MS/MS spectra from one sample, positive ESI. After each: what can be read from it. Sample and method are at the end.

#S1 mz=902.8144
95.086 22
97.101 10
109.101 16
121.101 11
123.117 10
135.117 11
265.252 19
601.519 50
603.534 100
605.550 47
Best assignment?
Level 3: TG 54:3 | C57H104O6 | [M+NH4]+. It comes off at 71.3 min.
Fragment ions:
m/z 95.086 C7H11+
m/z 97.101 C7H13+
m/z 109.101 C8H13+
m/z 121.101 C9H13+
m/z 123.117 C9H15+
m/z 135.117 C10H15+
m/z 265.252 C18H33O+
m/z 601.519 C39H69O4+
m/z 603.534 C39H71O4+
m/z 605.550 C39H73O4+

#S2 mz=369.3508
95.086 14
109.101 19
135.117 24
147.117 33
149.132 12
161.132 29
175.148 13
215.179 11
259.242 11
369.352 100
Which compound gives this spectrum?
The ion is C27H45+. Likely class: Steroids and steroid derivatives. (p = 1.00). It comes off at 71.7 min.
Fragment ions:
m/z 95.086 C7H11+
m/z 109.101 C8H13+
m/z 135.117 C10H15+
m/z 147.117 C11H15+
m/z 149.132 C11H17+
m/z 161.132 C12H17+
m/z 175.148 C13H19+ (loss of C14H26)
m/z 215.179 C16H23+ (loss of C11H22)
m/z 259.242 C19H31+ (loss of C8H14)
m/z 369.352 precursor

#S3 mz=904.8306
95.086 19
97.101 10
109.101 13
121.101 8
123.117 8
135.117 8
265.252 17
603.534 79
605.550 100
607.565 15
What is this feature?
triacylglycerol; TG 54:2; C57H106O6; [M+NH4]+. It comes off at 72.1 min.
Fragment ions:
m/z 95.086 C7H11+
m/z 97.101 C7H13+
m/z 109.101 C8H13+
m/z 121.101 C9H13+
m/z 123.117 C9H15+
m/z 135.117 C10H15+
m/z 265.252 C18H33O+
m/z 603.534 C39H71O4+
m/z 605.550 C39H73O4+
m/z 607.565 C39H75O4+

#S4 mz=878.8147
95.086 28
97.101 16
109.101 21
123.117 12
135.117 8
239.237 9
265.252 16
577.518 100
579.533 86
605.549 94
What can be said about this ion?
Level 3: TG 52:1 | C55H104O6 | [M+NH4]+. It comes off at 72.1 min.
Fragment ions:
m/z 95.086 C7H11+
m/z 97.101 C7H13+
m/z 109.101 C8H13+
m/z 123.117 C9H15+
m/z 135.117 C10H15+
m/z 239.237 C16H31O+
m/z 265.252 C18H33O+
m/z 577.518 C37H69O4+
m/z 579.533 C37H71O4+
m/z 605.549 C39H73O4+

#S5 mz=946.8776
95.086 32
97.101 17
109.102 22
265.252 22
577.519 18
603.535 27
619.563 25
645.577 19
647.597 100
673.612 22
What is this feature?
Level 3: TG 57:2 | C60H112O6 | [M+NH4]+. It comes off at 72.6 min.
Fragment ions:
m/z 95.086 C7H11+
m/z 97.101 C7H13+
m/z 109.102 C8H13+
m/z 265.252 C18H33O+
m/z 577.519 C37H69O4+
m/z 603.535 C39H71O4+
m/z 647.597 C42H79O4+
m/z 673.612 C44H81O4+

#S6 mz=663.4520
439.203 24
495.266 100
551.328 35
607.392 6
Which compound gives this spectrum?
[M+H]+, C42H63O4P, CC(C)(C)c1ccc(OP(=O)(Oc2ccc(C(C)(C)C)cc2C(C)(C)C)Oc2ccc(C(C)(C)C)cc2C(C)(C)C)c(C(C)(C)C)c1, Tris(2,4-di-tert-butylphenyl)phosphate [level 2]. (Organic phosphoric acids and derivatives). It comes off at 72.6 min.
Fragment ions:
m/z 439.203 C26H32O4P+
m/z 495.266 C30H40O4P+ (loss of C12H24)
m/z 551.328 C34H48O4P+ (loss of C8H16)
m/z 607.392 C38H56O4P+ (loss of C4H8)

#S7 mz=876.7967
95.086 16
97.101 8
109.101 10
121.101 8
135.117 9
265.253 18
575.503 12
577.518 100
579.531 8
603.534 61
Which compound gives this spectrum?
[M+NH4]+ of TG 52:2, C55H102O6 (rule-based lipid annotation). It comes off at 72.7 min.
Fragment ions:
m/z 95.086 C7H11+
m/z 97.101 C7H13+
m/z 109.101 C8H13+
m/z 121.101 C9H13+
m/z 135.117 C10H15+
m/z 265.253 C18H33O+
m/z 575.503 C37H67O4+
m/z 577.518 C37H69O4+
m/z 603.534 C39H71O4+

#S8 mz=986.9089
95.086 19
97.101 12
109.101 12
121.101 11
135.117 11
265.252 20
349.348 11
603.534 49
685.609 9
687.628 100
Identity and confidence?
[M+NH4]+ of TG 60:3, C63H116O6 (rule-based lipid annotation). It comes off at 72.8 min.
Fragment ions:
m/z 95.086 C7H11+
m/z 97.101 C7H13+
m/z 109.101 C8H13+
m/z 121.101 C9H13+
m/z 135.117 C10H15+
m/z 265.252 C18H33O+
m/z 349.348 C24H45O+
m/z 603.534 C39H71O4+
m/z 687.628 C45H83O4+

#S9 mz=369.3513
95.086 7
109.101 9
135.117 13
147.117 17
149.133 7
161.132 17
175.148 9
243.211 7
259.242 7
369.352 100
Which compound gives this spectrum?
The ion is C27H45+. Likely class: Steroids and steroid derivatives. (p = 1.00). It comes off at 72.9 min.
Fragment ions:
m/z 95.086 C7H11+
m/z 109.101 C8H13+
m/z 135.117 C10H15+
m/z 147.117 C11H15+
m/z 149.133 C11H17+
m/z 161.132 C12H17+
m/z 175.148 C13H19+ (loss of C14H26)
m/z 243.211 C18H27+ (loss of C9H18)
m/z 259.242 C19H31+ (loss of C8H14)
m/z 369.352 precursor

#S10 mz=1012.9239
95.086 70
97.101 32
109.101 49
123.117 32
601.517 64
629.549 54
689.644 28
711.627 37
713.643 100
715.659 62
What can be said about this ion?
Lipid: TG 62:4 (C65H118O6, [M+NH4]+). It comes off at 73.0 min.
Fragment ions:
m/z 95.086 C7H11+
m/z 97.101 C7H13+
m/z 109.101 C8H13+
m/z 123.117 C9H15+
m/z 601.517 C39H69O4+
m/z 629.549 C41H73O4+
m/z 689.644 C45H85O4+
m/z 711.627 C47H83O4+
m/z 713.643 C47H85O4+
m/z 715.659 C47H87O4+

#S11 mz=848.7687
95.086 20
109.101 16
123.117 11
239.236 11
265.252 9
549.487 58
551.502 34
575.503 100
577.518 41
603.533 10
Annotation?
Level 3: TG 50:2 | C53H98O6 | [M+NH4]+. It comes off at 73.1 min.
Fragment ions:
m/z 95.086 C7H11+
m/z 109.101 C8H13+
m/z 123.117 C9H15+
m/z 239.236 C16H31O+
m/z 265.252 C18H33O+
m/z 549.487 C35H65O4+
m/z 551.502 C35H67O4+
m/z 575.503 C37H67O4+
m/z 577.518 C37H69O4+
m/z 603.533 C39H71O4+

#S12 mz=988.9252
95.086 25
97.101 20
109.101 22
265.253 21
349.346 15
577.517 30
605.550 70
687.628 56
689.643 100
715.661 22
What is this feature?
Level 3: TG 60:2 | C63H118O6 | [M+NH4]+. It comes off at 73.4 min.
Fragment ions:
m/z 95.086 C7H11+
m/z 97.101 C7H13+
m/z 109.101 C8H13+
m/z 265.253 C18H33O+
m/z 349.346 C24H45O+
m/z 577.517 C37H69O4+
m/z 605.550 C39H73O4+
m/z 687.628 C45H83O4+
m/z 689.643 C45H85O4+
m/z 715.661 C47H87O4+

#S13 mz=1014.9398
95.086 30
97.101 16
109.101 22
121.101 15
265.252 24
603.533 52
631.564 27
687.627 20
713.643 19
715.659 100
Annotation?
triacylglycerol; TG 62:3; C65H120O6; [M+NH4]+. It comes off at 73.5 min.
Fragment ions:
m/z 95.086 C7H11+
m/z 97.101 C7H13+
m/z 109.101 C8H13+
m/z 121.101 C9H13+
m/z 265.252 C18H33O+
m/z 603.533 C39H71O4+
m/z 631.564 C41H75O4+
m/z 687.627 C45H83O4+
m/z 713.643 C47H85O4+
m/z 715.659 C47H87O4+

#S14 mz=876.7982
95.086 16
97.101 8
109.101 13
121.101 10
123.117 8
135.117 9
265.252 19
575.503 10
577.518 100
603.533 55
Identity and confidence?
Lipid: TG 52:2 (C55H102O6, [M+NH4]+). Sum composition; the individual chains are not resolved. It comes off at 73.7 min.
Fragment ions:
m/z 95.086 C7H11+
m/z 97.101 C7H13+
m/z 109.101 C8H13+
m/z 121.101 C9H13+
m/z 123.117 C9H15+
m/z 135.117 C10H15+
m/z 265.252 C18H33O+
m/z 575.503 C37H67O4+
m/z 577.518 C37H69O4+
m/z 603.533 C39H71O4+

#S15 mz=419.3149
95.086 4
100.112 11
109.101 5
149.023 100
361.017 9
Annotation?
C26H43O4+; most likely C26H42O4 as [M+H]+. No structure assigned. (p = 0.97). It comes off at 73.7 min.
Candidates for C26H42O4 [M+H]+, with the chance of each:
Diisononyl phthalate, CC(C)CCCCCCOC(=O)c1ccccc1C(=O)OCCCCCCC(C)C (30%)
Octyl decyl phthalate, CCCCCCCCCCOC(=O)c1ccccc1C(=O)OCCCCCCCC (4%)
Dinonyl phthalate, CCCCCCCCCOC(=O)c1ccccc1C(=O)OCCCCCCCCC (3%)
none of these (63%)
Fragment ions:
m/z 95.086 C7H11+
m/z 109.101 C8H13+
m/z 149.023 C8H5O3+

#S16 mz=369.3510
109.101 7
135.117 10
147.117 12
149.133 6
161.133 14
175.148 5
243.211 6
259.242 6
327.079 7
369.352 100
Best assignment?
The ion is C27H45+. Likely class: Steroids and steroid derivatives. (p = 1.00). It comes off at 74.0 min.
Fragment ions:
m/z 109.101 C8H13+
m/z 135.117 C10H15+
m/z 147.117 C11H15+
m/z 149.133 C11H17+
m/z 161.133 C12H17+
m/z 175.148 C13H19+ (loss of C14H26)
m/z 243.211 C18H27+ (loss of C9H18)
m/z 259.242 C19H31+ (loss of C8H14)
m/z 369.352 precursor

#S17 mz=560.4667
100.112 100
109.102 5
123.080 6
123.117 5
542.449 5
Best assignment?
The ion is C35H62NO4+. (p = 0.92). It comes off at 74.0 min.
Fragment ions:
m/z 100.112 C6H14N+
m/z 109.102 C8H13+
m/z 123.080 C8H11O+
m/z 123.117 C9H15+

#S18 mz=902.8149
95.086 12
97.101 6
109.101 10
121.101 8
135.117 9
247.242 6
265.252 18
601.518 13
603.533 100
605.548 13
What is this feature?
Lipid: TG 54:3 (C57H104O6, [M+NH4]+). It comes off at 74.2 min.
Fragment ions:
m/z 95.086 C7H11+
m/z 97.101 C7H13+
m/z 109.101 C8H13+
m/z 121.101 C9H13+
m/z 135.117 C10H15+
m/z 247.242 C18H31+
m/z 265.252 C18H33O+
m/z 601.518 C39H69O4+
m/z 603.533 C39H71O4+
m/z 605.548 C39H73O4+

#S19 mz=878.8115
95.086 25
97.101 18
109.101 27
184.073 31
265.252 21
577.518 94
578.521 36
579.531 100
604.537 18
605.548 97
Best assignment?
triacylglycerol; TG 52:1; C55H104O6; [M+NH4]+. It comes off at 74.6 min.
Fragment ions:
m/z 95.086 C7H11+
m/z 97.101 C7H13+
m/z 109.101 C8H13+
m/z 265.252 C18H33O+
m/z 577.518 C37H69O4+
m/z 605.548 C39H73O4+

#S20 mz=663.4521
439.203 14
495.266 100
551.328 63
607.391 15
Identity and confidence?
Putatively Tris(2,4-di-tert-butylphenyl)phosphate (C42H63O4P, [M+H]+): CC(C)(C)c1ccc(OP(=O)(Oc2ccc(C(C)(C)C)cc2C(C)(C)C)Oc2ccc(C(C)(C)C)cc2C(C)(C)C)c(C(C)(C)C)c1. It comes off at 74.8 min.
Fragment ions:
m/z 439.203 C26H32O4P+
m/z 495.266 C30H40O4P+ (loss of C12H24)
m/z 551.328 C34H48O4P+ (loss of C8H16)
m/z 607.391 C38H56O4P+ (loss of C4H8)

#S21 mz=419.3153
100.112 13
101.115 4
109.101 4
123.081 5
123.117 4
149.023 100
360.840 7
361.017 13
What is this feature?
C26H43O4+; most likely C26H42O4 as [M+H]+. No structure assigned. Likely class: Benzene and substituted derivatives. (p = 0.97). It comes off at 74.8 min.
Candidates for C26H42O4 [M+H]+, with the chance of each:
Diisononyl phthalate, CC(C)CCCCCCOC(=O)c1ccccc1C(=O)OCCCCCCC(C)C (30%)
Octyl decyl phthalate, CCCCCCCCCCOC(=O)c1ccccc1C(=O)OCCCCCCCC (4%)
Dinonyl phthalate, CCCCCCCCCOC(=O)c1ccccc1C(=O)OCCCCCCCCC (3%)
none of these (63%)
Fragment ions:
m/z 109.101 C8H13+
m/z 123.081 C8H11O+
m/z 123.117 C9H15+
m/z 149.023 C8H5O3+

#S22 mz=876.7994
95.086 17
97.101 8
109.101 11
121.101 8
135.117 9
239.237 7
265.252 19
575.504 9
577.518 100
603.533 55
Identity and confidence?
[M+NH4]+ of TG 52:2, C55H102O6 (rule-based lipid annotation). It comes off at 74.9 min.
Fragment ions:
m/z 95.086 C7H11+
m/z 97.101 C7H13+
m/z 109.101 C8H13+
m/z 121.101 C9H13+
m/z 135.117 C10H15+
m/z 239.237 C16H31O+
m/z 265.252 C18H33O+
m/z 575.504 C37H67O4+
m/z 577.518 C37H69O4+
m/z 603.533 C39H71O4+

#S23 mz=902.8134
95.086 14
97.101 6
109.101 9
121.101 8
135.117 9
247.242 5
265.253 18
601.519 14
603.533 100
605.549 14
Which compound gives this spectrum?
triacylglycerol; TG 54:3; C57H104O6; [M+NH4]+. It comes off at 75.4 min.
Fragment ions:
m/z 95.086 C7H11+
m/z 97.101 C7H13+
m/z 109.101 C8H13+
m/z 121.101 C9H13+
m/z 135.117 C10H15+
m/z 247.242 C18H31+
m/z 265.253 C18H33O+
m/z 601.519 C39H69O4+
m/z 603.533 C39H71O4+
m/z 605.549 C39H73O4+

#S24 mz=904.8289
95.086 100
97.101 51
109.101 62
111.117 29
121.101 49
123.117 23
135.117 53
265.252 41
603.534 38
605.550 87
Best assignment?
[M+NH4]+ of TG 54:2, C57H106O6 (rule-based lipid annotation). It comes off at 75.4 min.
Fragment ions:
m/z 95.086 C7H11+
m/z 97.101 C7H13+
m/z 109.101 C8H13+
m/z 111.117 C8H15+
m/z 121.101 C9H13+
m/z 123.117 C9H15+
m/z 135.117 C10H15+
m/z 265.252 C18H33O+
m/z 603.534 C39H71O4+
m/z 605.550 C39H73O4+

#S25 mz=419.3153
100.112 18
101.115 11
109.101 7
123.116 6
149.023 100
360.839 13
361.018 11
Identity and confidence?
C26H43O4+; most likely C26H42O4 as [M+H]+. No structure assigned. Likely class: Benzene and substituted derivatives. (p = 0.96). It comes off at 76.0 min.
Candidates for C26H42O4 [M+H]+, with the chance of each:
Diisononyl phthalate, CC(C)CCCCCCOC(=O)c1ccccc1C(=O)OCCCCCCC(C)C (30%)
Octyl decyl phthalate, CCCCCCCCCCOC(=O)c1ccccc1C(=O)OCCCCCCCC (4%)
Dinonyl phthalate, CCCCCCCCCOC(=O)c1ccccc1C(=O)OCCCCCCCCC (3%)
none of these (63%)
Fragment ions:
m/z 109.101 C8H13+
m/z 123.116 C9H15+
m/z 149.023 C8H5O3+

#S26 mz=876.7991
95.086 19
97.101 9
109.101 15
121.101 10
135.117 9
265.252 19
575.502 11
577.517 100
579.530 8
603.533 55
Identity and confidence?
Lipid: TG 52:2 (C55H102O6, [M+NH4]+). Only the total of carbons and double bonds is known. It comes off at 76.1 min.
Fragment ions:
m/z 95.086 C7H11+
m/z 97.101 C7H13+
m/z 109.101 C8H13+
m/z 121.101 C9H13+
m/z 135.117 C10H15+
m/z 265.252 C18H33O+
m/z 575.502 C37H67O4+
m/z 577.517 C37H69O4+
m/z 603.533 C39H71O4+

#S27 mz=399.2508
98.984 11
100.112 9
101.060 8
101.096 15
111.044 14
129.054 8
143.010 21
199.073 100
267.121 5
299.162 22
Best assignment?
Formula C18H39O7P, ion [M+H]+. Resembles Tri(butoxyethyl)phosphate (CCCCOCCOP(=O)(OCCOCCCC)OCCOCCCC) but not peak for peak; possibly an isomer. It comes off at 76.9 min.
Fragment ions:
m/z 98.984 H4O4P+
m/z 101.096 C6H13O+
m/z 143.010 C2H8O5P+
m/z 199.073 C6H16O5P+
m/z 299.162 C12H28O6P+ (loss of C6H12O)

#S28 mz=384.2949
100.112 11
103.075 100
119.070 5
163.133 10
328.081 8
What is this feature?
C18H42NO7+; most likely C18H38O7 as [M+NH4]+. No structure assigned. (p = 0.92). It comes off at 77.1 min.
Candidates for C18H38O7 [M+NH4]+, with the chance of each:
CCCCOCCOCCOCOCOCCOCCOCCCC (in silico) (21%)
none of these (79%)
Fragment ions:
m/z 103.075 C5H11O2+
m/z 119.070 C5H11O3+
m/z 163.133 C8H19O3+

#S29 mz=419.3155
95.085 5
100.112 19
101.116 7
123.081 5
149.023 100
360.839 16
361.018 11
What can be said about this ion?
C26H43O4+; most likely C26H42O4 as [M+H]+. No structure assigned. (p = 0.97). It comes off at 77.1 min.
Candidates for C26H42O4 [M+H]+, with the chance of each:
Diisononyl phthalate, CC(C)CCCCCCOC(=O)c1ccccc1C(=O)OCCCCCCC(C)C (30%)
Octyl decyl phthalate, CCCCCCCCCCOC(=O)c1ccccc1C(=O)OCCCCCCCC (4%)
Dinonyl phthalate, CCCCCCCCCOC(=O)c1ccccc1C(=O)OCCCCCCCCC (3%)
none of these (63%)
Fragment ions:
m/z 95.085 C7H11+
m/z 123.081 C8H11O+
m/z 149.023 C8H5O3+

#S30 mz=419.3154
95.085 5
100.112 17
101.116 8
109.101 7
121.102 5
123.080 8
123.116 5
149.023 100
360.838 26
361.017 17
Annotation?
C26H43O4+; most likely C26H42O4 as [M+H]+. No structure assigned. (p = 0.96). It comes off at 78.2 min.
Candidates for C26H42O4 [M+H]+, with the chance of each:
Diisononyl phthalate, CC(C)CCCCCCOC(=O)c1ccccc1C(=O)OCCCCCCC(C)C (30%)
Octyl decyl phthalate, CCCCCCCCCCOC(=O)c1ccccc1C(=O)OCCCCCCCC (4%)
Dinonyl phthalate, CCCCCCCCCOC(=O)c1ccccc1C(=O)OCCCCCCCCC (3%)
none of these (63%)
Fragment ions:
m/z 95.085 C7H11+
m/z 109.101 C8H13+
m/z 121.102 C9H13+
m/z 123.080 C8H11O+
m/z 123.116 C9H15+
m/z 149.023 C8H5O3+

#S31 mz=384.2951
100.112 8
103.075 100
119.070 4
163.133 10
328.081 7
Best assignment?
C18H42NO7+; most likely C18H38O7 as [M+NH4]+. No structure assigned. Likely class: Organooxygen compounds. (p = 0.92). It comes off at 78.4 min.
Candidates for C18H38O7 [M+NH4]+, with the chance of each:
CCCCOCCOCCOCOCOCCOCCOCCCC (in silico) (21%)
none of these (79%)
Fragment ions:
m/z 103.075 C5H11O2+
m/z 119.070 C5H11O3+
m/z 163.133 C8H19O3+

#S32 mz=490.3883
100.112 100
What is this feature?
The ion is C30H52NO4+. Likely class: Steroids and steroid derivatives. (p = 0.96). It comes off at 78.8 min.
Fragment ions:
m/z 100.112 C6H14N+

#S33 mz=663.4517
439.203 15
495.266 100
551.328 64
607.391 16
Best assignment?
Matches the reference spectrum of Tris(2,4-di-tert-butylphenyl)phosphate. Formula C42H63O4P, ion [M+H]+, structure CC(C)(C)c1ccc(OP(=O)(Oc2ccc(C(C)(C)C)cc2C(C)(C)C)Oc2ccc(C(C)(C)C)cc2C(C)(C)C)c(C(C)(C)C)c1. It comes off at 79.3 min.
Fragment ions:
m/z 439.203 C26H32O4P+
m/z 495.266 C30H40O4P+ (loss of C12H24)
m/z 551.328 C34H48O4P+ (loss of C8H16)
m/z 607.391 C38H56O4P+ (loss of C4H8)

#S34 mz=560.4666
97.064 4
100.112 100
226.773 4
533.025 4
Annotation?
The ion is C35H62NO4+. (p = 0.92). It comes off at 81.6 min.
Fragment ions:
m/z 97.064 C6H9O+
m/z 100.112 C6H14N+

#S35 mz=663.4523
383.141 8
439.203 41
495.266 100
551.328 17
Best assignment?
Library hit: Tris(2,4-di-tert-butylphenyl)phosphate; C42H63O4P; [M+H]+; CC(C)(C)c1ccc(OP(=O)(Oc2ccc(C(C)(C)C)cc2C(C)(C)C)Oc2ccc(C(C)(C)C)cc2C(C)(C)C)c(C(C)(C)C)c1. It comes off at 84.5 min.
Fragment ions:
m/z 383.141 C22H24O4P+
m/z 439.203 C26H32O4P+
m/z 495.266 C30H40O4P+ (loss of C12H24)
m/z 551.328 C34H48O4P+ (loss of C8H16)

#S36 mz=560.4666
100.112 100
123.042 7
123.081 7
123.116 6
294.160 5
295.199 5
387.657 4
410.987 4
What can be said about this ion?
The ion is C35H62NO4+. (p = 0.94). It comes off at 84.7 min.
Fragment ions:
m/z 100.112 C6H14N+
m/z 123.081 C8H11O+
m/z 123.116 C9H15+

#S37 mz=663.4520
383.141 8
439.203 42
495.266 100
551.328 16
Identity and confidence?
Level 2: Tris(2,4-di-tert-butylphenyl)phosphate | C42H63O4P | [M+H]+ | CC(C)(C)c1ccc(OP(=O)(Oc2ccc(C(C)(C)C)cc2C(C)(C)C)Oc2ccc(C(C)(C)C)cc2C(C)(C)C)c(C(C)(C)C)c1 A positional isomer or stereoisomer could give the same spectrum. (Organic phosphoric acids and derivatives). It comes off at 86.6 min.
Fragment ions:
m/z 383.141 C22H24O4P+
m/z 439.203 C26H32O4P+
m/z 495.266 C30H40O4P+ (loss of C12H24)
m/z 551.328 C34H48O4P+ (loss of C8H16)

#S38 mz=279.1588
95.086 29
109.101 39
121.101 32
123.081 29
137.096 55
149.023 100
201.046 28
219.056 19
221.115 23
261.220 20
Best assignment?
The ion is C16H23O4+. (p = 1.00). It comes off at 86.9 min.
Candidates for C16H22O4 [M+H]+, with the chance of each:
Dibutyl phthalate, CCCCOC(=O)c1ccccc1C(=O)OCCCC (25%)
none of these (75%)
Fragment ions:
m/z 95.086 C7H11+ (loss of C9H12O4)
m/z 109.101 C8H13+ (loss of C8H10O4)
m/z 121.101 C9H13+ (loss of C7H10O4)
m/z 123.081 C8H11O+ (loss of C8H12O3)
m/z 137.096 C9H13O+ (loss of C7H10O3)
m/z 149.023 C8H5O3+ (loss of C8H18O)

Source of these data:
Organism: Mus musculus
Instrument: LTQ Orbitrap Velos Pro
Method: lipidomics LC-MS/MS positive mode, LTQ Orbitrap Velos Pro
Material: lung
Time: 1 days
Title: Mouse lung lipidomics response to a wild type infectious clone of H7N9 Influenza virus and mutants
